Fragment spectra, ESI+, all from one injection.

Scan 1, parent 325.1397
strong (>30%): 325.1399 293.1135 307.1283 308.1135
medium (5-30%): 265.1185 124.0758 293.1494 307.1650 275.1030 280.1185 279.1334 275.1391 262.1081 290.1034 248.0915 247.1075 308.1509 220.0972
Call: Ion formula C15H21N2O6+; adduct and structure open. (p = 0.99). RT 3.4 min.

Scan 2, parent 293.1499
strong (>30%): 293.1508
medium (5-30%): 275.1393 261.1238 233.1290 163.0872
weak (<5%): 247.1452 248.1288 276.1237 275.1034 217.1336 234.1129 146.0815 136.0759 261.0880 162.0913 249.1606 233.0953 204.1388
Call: Assigned ions: 275.1393 C15H19N2O3+, 261.1238 C14H17N2O3+, 233.1290 C13H17N2O2+, 163.0872 C9H11N2O+. Ion formula C15H21N2O4+; adduct and structure open. (p = 0.99). RT 3.4 min.

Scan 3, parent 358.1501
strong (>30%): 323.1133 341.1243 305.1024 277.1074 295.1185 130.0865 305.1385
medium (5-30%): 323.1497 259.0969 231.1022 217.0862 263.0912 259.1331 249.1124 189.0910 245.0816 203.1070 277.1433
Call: Peaks explained: 341.1243 C16H21O8+, 323.1133 C16H19O7+. Ion formula C16H24NO8+; adduct and structure open. (p = 1.00). RT 3.4 min.

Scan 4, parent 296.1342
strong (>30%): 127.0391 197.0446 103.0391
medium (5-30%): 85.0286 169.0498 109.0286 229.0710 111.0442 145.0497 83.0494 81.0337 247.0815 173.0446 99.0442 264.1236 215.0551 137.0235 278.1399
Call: C11H22NO8+; most likely C11H18O8 as [M+NH4]+. No structure assigned. (p = 0.97). RT 3.3 min.

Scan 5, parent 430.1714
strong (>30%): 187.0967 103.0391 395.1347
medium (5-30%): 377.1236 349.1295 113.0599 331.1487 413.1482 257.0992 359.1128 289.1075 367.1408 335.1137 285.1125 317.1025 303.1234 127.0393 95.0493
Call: Ion formula C19H28NO10+; adduct and structure open. (p = 0.97). RT 3.4 min.

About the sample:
Source given for the study: Ocean Environmental Samples
MS platform: Q Exactive
Run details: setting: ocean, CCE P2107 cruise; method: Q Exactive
Title: 220420 CCEP2107JA EnvMetabOrbi
Accession: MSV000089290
